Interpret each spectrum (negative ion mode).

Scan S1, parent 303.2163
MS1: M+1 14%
303.2160 / 1.00 C16H31O5- precursor | 257.2111 / 0.12 C15H29O3- loss of CH2O2 | 59.0136 / 0.08 C2H3O2- | 237.1847 / 0.03 C15H25O2- loss of CH6O3 | 255.1955 / 0.02 C15H27O3- loss of CH4O2 | 287.0399 / 0.02 | 288.0399 / 0.01 | 258.2142 / 0.01 | 231.1589 / 0.01 C12H23O4- loss of C4H8O | 239.2007 / 0.01 C15H27O2- loss of CH2O2 + H2O
-> Ion formula C16H31O5-; adduct and structure open. (p = 0.98). Observed at 215 s. Collision energy 30.

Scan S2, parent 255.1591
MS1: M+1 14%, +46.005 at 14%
167.1070 / 1.00 C10H15O2- loss of C4H8O2 | 255.1591 / 0.86 C14H23O4- precursor | 211.1331 / 0.72 C12H19O3- loss of C2H4O | 87.0448 / 0.37 C4H7O2- | 59.0136 / 0.22 C2H3O2- | 179.1069 / 0.21 C11H15O2- loss of C3H8O2 | 237.1483 / 0.12 C14H21O3- loss of H2O | 197.1173 / 0.09 C11H17O3- loss of C3H6O | 212.1364 / 0.07 | 57.0343 / 0.07 C3H5O-
-> Ion formula C14H23O4-; adduct and structure open. (p = 1.00). Observed at 215 s. Collision energy 30.

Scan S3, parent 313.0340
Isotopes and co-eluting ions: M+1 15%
313.0338 / 1.00 C16H9O7- precursor | 270.0158 / 0.43 | 242.0210 / 0.21 | 225.1486 / 0.21 | 285.0392 / 0.18 C15H9O6- loss of CO | 298.0106 / 0.17 | 270.1701 / 0.07 | 74.0245 / 0.07 | 85.0291 / 0.07 | 299.0172 / 0.07
-> Ion C16H9O7-, likely [M-H]- of C16H10O7; structure open. (p = 0.99). Observed at 216 s. Collision energy 30.

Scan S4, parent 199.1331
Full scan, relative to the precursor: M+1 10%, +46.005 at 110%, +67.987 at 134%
199.1330 / 1.00 C11H19O3- precursor | 127.1124 / 0.03 C8H15O- loss of C3H4O2 | 59.0136 / 0.02 C2H3O2- | 153.1278 / 0.02 C10H17O- loss of CH2O2 | 197.1173 / 0.01 | 181.1225 / 0.01 C11H17O2- loss of H2O | 125.0967 / 0.01 C8H13O- loss of C3H6O2 | 71.0499 / 0.01 C4H7O- | 163.1120 / 0.01 C11H15O- loss of 2 H2O | 57.0343 / 0.01 C3H5O-
-> Ion formula C11H19O3-; adduct and structure open. (p = 1.00). Observed at 217 s. Collision energy 30.

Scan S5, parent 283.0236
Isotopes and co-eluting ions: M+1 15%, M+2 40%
283.0235 / 1.00 C15H7O6- precursor | 255.0287 / 0.52 | 126.0014 / 0.08 | 256.0327 / 0.05 | 102.0014 / 0.04 | 227.0341 / 0.02 C13H7O4- loss of C2O2 | 211.0394 / 0.02 | 183.0443 / 0.02 | 239.0847 / 0.02
-> Ion C15H7O6-, likely [M-H]- of C15H8O6; structure open. (p = 0.98). Observed at 218 s. Collision energy 30.

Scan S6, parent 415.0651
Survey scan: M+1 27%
59.0136 / 1.00 C2H3O2- | 179.0343 / 0.82 C9H7O4- | 130.9981 / 0.73 C4H3O5- | 103.0033 / 0.71 C3H3O4- | 253.0345 / 0.67 C11H9O7- | 135.0446 / 0.50 C8H7O2- | 121.0290 / 0.49 C7H5O2- | 219.0290 / 0.49 C11H7O5- | 87.0085 / 0.44 C3H3O3- | 293.0292 / 0.38 C13H9O8-
-> Ion C20H15O10-, likely [M-H]- of C20H16O10; structure open. (p = 1.00). Observed at 218 s. Collision energy 30.
Ranked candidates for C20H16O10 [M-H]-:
  O=C(C=Cc1ccc(O)c(O)c1)OC(C(=O)O)C(OC(=O)c1ccccc1)C(=O)O (in silico) 20%
  none of these 80%

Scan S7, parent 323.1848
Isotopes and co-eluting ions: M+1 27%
323.1850 / 1.00 C18H27O5- precursor | 205.1225 / 0.28 C13H17O2- | 285.0391 / 0.24 | 305.1744 / 0.19 C18H25O4- loss of H2O | 121.0654 / 0.19 C8H9O- | 155.1071 / 0.15 C9H15O2- | 71.0499 / 0.15 C4H7O- | 251.1283 / 0.14 C14H19O4- loss of C4H8O | 171.1020 / 0.13 C9H15O3- | 97.0654 / 0.10 C6H9O-
-> Ion formula C18H27O5-; adduct and structure open. (p = 1.00). Observed at 219 s. Collision energy 30.

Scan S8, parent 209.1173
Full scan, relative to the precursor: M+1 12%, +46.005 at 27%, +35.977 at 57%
59.0136 / 1.00 C2H3O2- | 209.1174 / 0.24 C12H17O3- precursor | 121.0290 / 0.07 C7H5O2- loss of C5H12O
-> Ion formula C12H17O3-; adduct and structure open. (p = 0.99). Observed at 219 s. Collision energy 30.

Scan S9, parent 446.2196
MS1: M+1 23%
120.0120 / 1.00 C3H6NO2S- | 325.2007 / 0.84 C18H29O5- | 209.1174 / 0.75 C12H17O3- | 307.1902 / 0.53 C18H27O4- | 211.1331 / 0.17 C12H19O3- | 227.1280 / 0.15 C12H19O4- | 326.2041 / 0.09 | 210.1211 / 0.06 | 308.1931 / 0.06 | 446.2148 / 0.05 C21H36NO7S- precursor
-> Ion formula C21H36NO7S-; adduct and structure open. (p = 0.99). Observed at 220 s. Collision energy 30.

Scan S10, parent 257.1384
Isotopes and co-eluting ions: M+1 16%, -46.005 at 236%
257.1382 / 1.00 C13H21O5- precursor | 195.1382 / 0.28 C12H19O2- loss of CH2O3 | 183.1383 / 0.15 C11H19O2- loss of C2H2O3 | 211.1330 / 0.11 C12H19O3- loss of CH2O2 | 167.1434 / 0.09 C11H19O- loss of C2H2O4 | 239.1641 / 0.09 | 213.1488 / 0.08 C12H21O3- loss of CO2 | 73.0292 / 0.07 C3H5O2- | 151.0395 / 0.07 | 239.1280 / 0.06 C13H19O4- loss of H2O
-> Ion formula C13H21O5-; adduct and structure open. (p = 1.00). Observed at 221 s. Collision energy 30.

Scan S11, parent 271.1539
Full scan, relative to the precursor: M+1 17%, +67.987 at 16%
211.1331 / 1.00 C12H19O3- loss of C2H4O2 | 271.1537 / 0.72 C14H23O5- precursor | 209.1539 / 0.57 C13H21O2- loss of CH2O3 | 59.0136 / 0.33 C2H3O2- | 227.1646 / 0.14 C13H23O3- loss of CO2 | 135.0447 / 0.11 C8H7O2- | 212.1367 / 0.09 | 109.0291 / 0.07 C6H5O2- | 151.0033 / 0.07 | 253.1438 / 0.06 C14H21O4- loss of H2O
-> Ion formula C14H23O5-; adduct and structure open. (p = 1.00). Observed at 222 s. Collision energy 30.

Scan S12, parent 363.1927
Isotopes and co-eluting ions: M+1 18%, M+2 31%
327.2163 / 1.00 C18H31O5- loss of HCl | 269.0444 / 0.15 | 171.1020 / 0.14 C9H15O3- | 328.2204 / 0.14 | 121.0291 / 0.11 C7H5O2- | 201.1125 / 0.08 C10H17O4- | 229.1438 / 0.08 C12H21O4- | 211.1329 / 0.08 C12H19O3- | 345.2280 / 0.06 | 99.0083 / 0.05 C4H3O3-
-> Ion C18H32ClO5-, likely [M+Cl]- of C18H32O5; structure open. Another ion of the same compound would help confirm this. (p = 0.91). Observed at 222 s. Collision energy 30.

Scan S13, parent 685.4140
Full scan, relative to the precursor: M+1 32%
685.4133 / 1.00 C36H61O12- precursor | 551.3201 / 0.21 C30H47O9- | 75.0085 / 0.04 C2H3O3- | 552.3241 / 0.04 | 279.2316 / 0.04 C18H31O2- | 113.0240 / 0.03 C5H5O3- | 667.4041 / 0.03 C36H59O11- loss of H2O | 85.0292 / 0.03 C4H5O2- | 653.3903 / 0.02 | 255.2321 / 0.02 C16H31O2-
-> C36H61O12- fits the precursor and fragments; [M-H]- of C36H62O12. Structure not assigned. Observed at 222 s. Collision energy 30.

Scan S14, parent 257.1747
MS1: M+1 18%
257.1746 / 1.00 C14H25O4- precursor | 195.1381 / 0.13 C12H19O2- loss of C2H6O2 | 59.0136 / 0.12 C2H3O2- | 183.1382 / 0.12 C11H19O2- loss of C3H6O2 | 213.1487 / 0.10 C12H21O3- loss of C2H4O | 239.1642 / 0.09 C14H23O3- loss of H2O | 73.0292 / 0.07 C3H5O2- | 211.1328 / 0.04 C12H19O3- loss of C2H6O | 167.1434 / 0.04 C11H19O- loss of C3H6O3 | 221.1535 / 0.03 C14H21O2- loss of 2 H2O
-> Ion formula C14H25O4-; adduct and structure open. (p = 1.00). Observed at 223 s. Collision energy 30.

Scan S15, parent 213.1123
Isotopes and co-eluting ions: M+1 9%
169.1227 / 1.00 C10H17O2- loss of CO2 | 213.1127 / 0.27 C11H17O4- precursor | 151.1122 / 0.12 C10H15O- loss of CH2O3 | 170.1262 / 0.08 | 123.0811 / 0.07 C8H11O- loss of C3H6O3 | 116.0713 / 0.07
-> Ion C11H17O4-, likely [M-H]- of C11H18O4; structure open. (p = 0.99). Observed at 223 s. Collision energy 30.

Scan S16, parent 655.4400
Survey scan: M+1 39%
327.2160 / 1.00 C18H31O5- | 328.2192 / 0.09 | 85.0292 / 0.05 C4H5O2- | 211.1330 / 0.04 | 229.1428 / 0.03
-> Ion formula C36H63O10-; adduct and structure open. Class: Fatty Acyls. (p = 1.00). Observed at 224 s. Collision energy 30.

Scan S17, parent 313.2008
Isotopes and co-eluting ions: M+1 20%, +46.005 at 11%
313.2011 / 1.00 C17H29O5- precursor | 237.1486 / 0.83 C14H21O3- loss of C3H8O2 | 195.1382 / 0.39 C12H19O2- | 295.1904 / 0.30 C17H27O4- loss of H2O | 59.0136 / 0.28 C2H3O2- | 209.1539 / 0.19 C13H21O2- | 130.0868 / 0.17 | 225.1488 / 0.15 C13H21O3- loss of C4H8O2 | 219.1380 / 0.14 C14H19O2- loss of C3H10O3 | 270.0157 / 0.13
-> Ion C17H29O5-, likely [M-H]- of C17H30O5; structure open. (p = 0.78). Observed at 224 s. Collision energy 30.

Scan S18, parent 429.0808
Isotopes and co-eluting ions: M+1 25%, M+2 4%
112.9876 / 1.00 C4HO4- | 193.0498 / 0.79 C10H9O4- | 307.0445 / 0.51 C14H11O8- | 233.0445 / 0.51 C12H9O5- | 134.0368 / 0.28 C8H6O2-• | 384.2376 / 0.23 | 121.0290 / 0.23 C7H5O2- | 163.0395 / 0.21 C9H7O3- | 74.0245 / 0.19 | 149.0602 / 0.18 C9H9O2-
-> Ion C21H17O10-, likely [M-H]- of C21H18O10; structure open. Class: Cinnamic acids and derivatives. (p = 1.00). Observed at 224 s. Collision energy 30.

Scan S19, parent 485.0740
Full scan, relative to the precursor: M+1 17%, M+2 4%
241.0013 / 1.00 C6H9O8S- | 485.0746 / 0.59 C20H21O12S- precursor | 96.9597 / 0.55 HO4S- | 59.0136 / 0.09 C2H3O2- | 85.0292 / 0.07 C4H5O2- | 153.0188 / 0.06 C7H5O4- | 101.0240 / 0.06 C4H5O3- | 377.0166 / 0.06 C13H13O11S- | 113.0240 / 0.06 C5H5O3- | 89.0241 / 0.05 C3H5O3-
-> Ion C20H21O12S-, likely [M-H]- of C20H22O12S; structure open. (p = 0.97). Observed at 224 s. Collision energy 30.

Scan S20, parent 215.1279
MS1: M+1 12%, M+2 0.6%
215.1279 / 1.00 C11H19O4- precursor | 197.1174 / 0.84 C11H17O3- loss of H2O | 153.1279 / 0.33 C10H17O- loss of CH2O3 | 198.1207 / 0.07
-> Ion formula C11H19O4-; adduct and structure open. (p = 1.00). Observed at 224 s. Collision energy 30.

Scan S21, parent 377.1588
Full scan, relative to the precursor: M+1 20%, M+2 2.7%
289.1796 / 1.00 C18H25O3- loss of C2O4 | 167.1070 / 0.90 C10H15O2- | 245.1900 / 0.58 C17H25O- | 109.0655 / 0.34 C7H9O- | 69.0343 / 0.24 C4H5O- | 333.1693 / 0.23 C19H25O5- loss of CO2 | 377.1586 / 0.16 C20H25O7- precursor | 121.0653 / 0.12 C8H9O- | 290.1833 / 0.12 | 271.1687 / 0.09 C18H23O2-
-> Ion C20H25O7-, likely [M-H]- of C20H26O7; structure open. (p = 0.99). Observed at 225 s. Collision energy 30.

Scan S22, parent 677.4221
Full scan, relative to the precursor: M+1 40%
327.2161 / 1.00 C18H31O5- | 349.1977 / 0.44 C18H30NaO5- | 233.1148 / 0.29 C12H18NaO3- | 273.1460 / 0.27 C15H22NaO3- | 328.2195 / 0.11 | 677.4163 / 0.11 C36H62NaO10- precursor | 251.1254 / 0.09 C12H20NaO4- | 291.1572 / 0.08 C15H24NaO4- | 85.0292 / 0.07 C4H5O2- | 183.1382 / 0.06 C11H19O2-
-> Ion formula C36H62NaO10-; adduct and structure open. Another ion of the same compound would help confirm this. (p = 0.94). Observed at 225 s. Collision energy 30.

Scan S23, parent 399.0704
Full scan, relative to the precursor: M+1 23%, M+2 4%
163.0394 / 1.00 C9H7O3- | 112.9876 / 0.86 C4HO4- | 203.0342 / 0.59 C11H7O4- | 119.0498 / 0.56 C8H7O- | 277.0343 / 0.46 C13H9O7- | 121.0291 / 0.25 C7H5O2- | 59.0136 / 0.22 C2H3O2- | 130.9981 / 0.21 C4H3O5- | 253.0343 / 0.20 C11H9O7- | 103.0033 / 0.18 C3H3O4-
-> Ion C20H15O9-, likely [M-H]- of C20H16O9; structure open. (p = 1.00). Observed at 225 s. Collision energy 30.

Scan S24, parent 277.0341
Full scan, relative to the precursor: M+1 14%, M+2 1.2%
203.0340 / 1.00 C11H7O4- loss of C2H2O3 | 277.0341 / 0.50 C13H9O7- precursor | 215.0340 / 0.22 C12H7O4- loss of CH2O3 | 145.0289 / 0.15 C9H5O2- | 175.0392 / 0.14 C10H7O3- | 259.0237 / 0.14 C13H7O6- loss of H2O | 119.0497 / 0.11 | 72.9928 / 0.10 C2HO3- | 204.0374 / 0.08 | 147.0446 / 0.05 C9H7O2-
-> Ion formula C13H9O7-; adduct and structure open. May be an in-source fragment. (p = 1.00). Observed at 226 s. Collision energy 30.

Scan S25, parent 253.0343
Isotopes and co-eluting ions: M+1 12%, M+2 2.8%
59.0136 / 1.00 C2H3O2- | 121.0290 / 0.70 C7H5O2- | 103.0033 / 0.52 C3H3O4- | 87.0084 / 0.45 C3H3O3- | 130.9981 / 0.26 C4H3O5- | 193.0706 / 0.03
-> Ion formula C11H9O7-; adduct and structure open. (p = 1.00). Observed at 227 s. Collision energy 30.

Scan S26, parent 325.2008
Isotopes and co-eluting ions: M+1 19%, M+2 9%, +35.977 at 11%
325.2007 / 1.00 C18H29O5- precursor | 209.1175 / 0.56 C12H17O3- | 237.1487 / 0.38 C14H21O3- loss of C4H8O2 | 307.1902 / 0.37 C18H27O4- loss of H2O | 289.1798 / 0.26 C18H25O3- loss of 2 H2O | 197.1174 / 0.24 C11H17O3- | 211.1332 / 0.20 C12H19O3- | 109.0655 / 0.10 C7H9O- | 201.1124 / 0.09 C10H17O4- | 171.1018 / 0.08 C9H15O3-
-> Ion formula C18H29O5-; adduct and structure open. (p = 1.00). Observed at 228 s. Collision energy 30.

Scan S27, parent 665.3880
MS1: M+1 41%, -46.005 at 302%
665.3872 / 1.00 C36H57O11- precursor | 113.0240 / 0.09 C5H5O3- | 75.0085 / 0.06 C2H3O3- | 85.0292 / 0.06 C4H5O2- | 73.9334 / 0.05 | 489.3563 / 0.02 C30H49O5- | 157.0136 / 0.01 C6H5O5- | 175.0240 / 0.01 C6H7O6- | 74.0449 / 0.01 | 457.3301 / 0.01 C29H45O4-
-> Level 3: related to the [M-H]- ion of Olean-12-en-28-oic acid, 3-(beta-D-glucopyranuronosyloxy)-23-hydroxy-, (3beta,5xi,9xi,18xi)-, CC1(C)CCC2(C(=O)O)CCC3(C)C(=CCC4C5(C)CCC(OC6OC(C(=O)O)C(O)C(O)C6O)C(C)(CO)C5CCC43C)C2C1, with +H2O (+18.0106 Da). Ion formula C36H57O11-. The scaffold is a hypothesis. Observed at 229 s. Collision energy 30.

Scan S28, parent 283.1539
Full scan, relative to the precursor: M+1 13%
223.1331 / 1.00 C13H19O3- loss of C2H4O2 | 283.1543 / 0.61 C15H23O5- precursor | 239.1643 / 0.45 C14H23O3- loss of CO2 | 221.1538 / 0.43 C14H21O2- loss of CH2O3 | 255.0293 / 0.40 | 59.0136 / 0.36 C2H3O2- | 195.1383 / 0.17 C12H19O2- loss of C3H4O3 | 96.9597 / 0.15 | 205.1224 / 0.12 C13H17O2- loss of C2H6O3 | 265.1437 / 0.11 C15H21O4- loss of H2O
-> Ion formula C15H23O5-; adduct and structure open. (p = 1.00). Observed at 229 s. Collision energy 30.

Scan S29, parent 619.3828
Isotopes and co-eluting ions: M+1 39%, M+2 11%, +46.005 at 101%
619.3821 / 1.00 C35H55O9- precursor | 89.0240 / 0.12 C3H5O3- | 71.0135 / 0.04 C3H3O2- | 469.3308 / 0.03 C30H45O4- | 149.0450 / 0.02 C5H9O5- | 131.0343 / 0.02 C5H7O4- | 68.9330 / 0.01 | 113.0239 / 0.01 C5H5O3- | 101.0239 / 0.01 C4H5O3-
-> Ion C35H55O9-, likely [M-H]- of C35H56O9; structure open. (p = 0.93). Observed at 230 s. Collision energy 30.

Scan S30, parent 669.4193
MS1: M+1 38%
669.4184 / 1.00 C36H61O11- precursor | 75.0084 / 0.05 C2H3O3- | 113.0239 / 0.03 C5H5O3- | 85.0292 / 0.03 C4H5O2- | 651.4090 / 0.03 C36H59O10- loss of H2O | 609.4008 / 0.01 | 652.4146 / 0.01
-> Ion formula C36H61O11-; adduct and structure open. (p = 0.99). Observed at 230 s. Collision energy 30.

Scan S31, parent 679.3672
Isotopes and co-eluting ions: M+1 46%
679.3662 / 1.00 C36H55O12- precursor | 455.3145 / 0.10 C29H43O4- | 503.3354 / 0.09 C30H47O6- | 113.0240 / 0.07 C5H5O3- | 85.0291 / 0.04 C4H5O2- | 75.0084 / 0.04 C2H3O3- | 327.2163 / 0.03 C18H31O5- | 603.3517 / 0.03 C34H51O9- loss of C2H4O3 | 349.1973 / 0.02 | 89.0241 / 0.02 C3H5O3-
-> Ion C36H55O12-, likely [M-H]- of C36H56O12; structure open. (p = 1.00). Observed at 230 s. Collision energy 30.

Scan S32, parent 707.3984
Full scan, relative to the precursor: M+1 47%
707.3973 / 1.00 C38H59O12- precursor | 113.0239 / 0.09 C5H5O3- | 85.0292 / 0.07 C4H5O2- | 75.0085 / 0.06 C2H3O3- | 665.3864 / 0.03 C36H57O11- loss of C2H2O | 157.0134 / 0.02 C6H5O5- | 489.3576 / 0.01 C30H49O5- | 647.3751 / 0.01 | 175.0239 / 0.01 C6H7O6- | 116.0111 / 0.01
-> Ion formula C38H59O12-; adduct and structure open. (p = 0.99). Observed at 231 s. Collision energy 30.

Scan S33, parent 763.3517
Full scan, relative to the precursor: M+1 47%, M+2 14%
719.3615 / 1.00 C38H55O13- loss of CO2 | 113.0240 / 0.97 C5H5O3- | 235.0450 / 0.52 C8H11O8- | 720.3654 / 0.25 | 85.0292 / 0.22 C4H5O2- | 175.0241 / 0.15 C6H7O6- | 133.0137 / 0.11 C4H5O5- | 95.0135 / 0.07 C5H3O2- | 439.3190 / 0.04 C29H43O3- | 131.0346 / 0.04 C5H7O4-
-> Ion C39H55O15-, likely [M-H]- of C39H56O15; structure open. (p = 0.95). Observed at 232 s. Collision energy 30.

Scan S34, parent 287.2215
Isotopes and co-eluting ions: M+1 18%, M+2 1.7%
287.2213 / 1.00 C16H31O4- precursor | 269.2108 / 0.02 C16H29O3- loss of H2O | 285.2055 / 0.01 | 241.2156 / 0.01 C15H29O2- loss of CH2O2 | 141.1276 / 0.01 C9H17O-
-> Ion formula C16H31O4-; adduct and structure open. (p = 1.00). Observed at 232 s. Collision energy 30.

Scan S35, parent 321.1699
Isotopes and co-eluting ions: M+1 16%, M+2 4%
151.0759 / 1.00 C9H11O2- | 321.1693 / 0.76 C18H25O5- precursor | 125.0967 / 0.65 C8H13O- | 265.1436 / 0.49 C15H21O4- loss of C3H4O | 95.0499 / 0.35 C6H7O- | 185.1174 / 0.30 C10H17O3- | 303.1586 / 0.28 C18H23O4- loss of H2O | 171.1021 / 0.23 C9H15O3- | 189.0372 / 0.18 | 109.0655 / 0.14 C7H9O-
-> Ion C18H25O5-, likely [M-H]- of C18H26O5; structure open. (p = 0.99). Observed at 232 s. Collision energy 30.

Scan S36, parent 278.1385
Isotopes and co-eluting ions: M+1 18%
278.1385 / 1.00 C15H20NO4- precursor | 142.0868 / 0.43 C7H12NO2- | 130.0868 / 0.40 C6H12NO2- | 216.1385 / 0.26 C14H18NO- loss of CH2O3 | 91.0550 / 0.08 C7H7- | 147.0445 / 0.05 C9H7O2- | 260.1283 / 0.04 C15H18NO3- loss of H2O | 114.0919 / 0.03 C6H12NO- | 85.0656 / 0.03 C5H9O- | 217.1409 / 0.03
-> Ion formula C15H20NO4-; adduct and structure open. Class: Carboxylic acids and derivatives. (p = 1.00). Observed at 232 s. Collision energy 30.

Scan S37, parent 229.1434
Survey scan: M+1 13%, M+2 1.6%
229.1434 / 1.00 C12H21O4- precursor | 211.1330 / 0.81 C12H19O3- loss of H2O | 167.1435 / 0.25 C11H19O- loss of CH2O3 | 212.1366 / 0.08
-> Ion formula C12H21O4-; adduct and structure open. Class: Fatty Acyls. (p = 1.00). Observed at 233 s. Collision energy 30.

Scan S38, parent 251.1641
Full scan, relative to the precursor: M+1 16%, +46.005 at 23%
251.1637 / 1.00 C15H23O3- precursor | 223.1695 / 0.26 C14H23O2- loss of CO | 233.1537 / 0.17 C15H21O2- loss of H2O | 195.1383 / 0.11 C12H19O2- loss of C3H4O | 207.1384 / 0.07 C13H19O2- loss of C2H4O | 207.1750 / 0.07 C14H23O- loss of CO2 | 59.0136 / 0.02 C2H3O2- | 224.1730 / 0.02 | 96.9599 / 0.02 | 234.1566 / 0.02
-> Ion formula C15H23O3-; adduct and structure open. May be an in-source fragment. (p = 1.00). Observed at 233 s. Collision energy 30.

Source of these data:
Source: Medicago sativa (alfalfa silage)
Mass spectrometer: Thermo Orbitrap Exploris 120
Method: negative mode
Material: alfalfa silage
Treatment: no inoculation (water spray control)
Sample metadata: sample source: CK Silage; factor: No inoculation; chromatography: Reversed phase; Phenomenex Kinetex HILIC (50 x 2.1 mm, 2.6 μm)
Project: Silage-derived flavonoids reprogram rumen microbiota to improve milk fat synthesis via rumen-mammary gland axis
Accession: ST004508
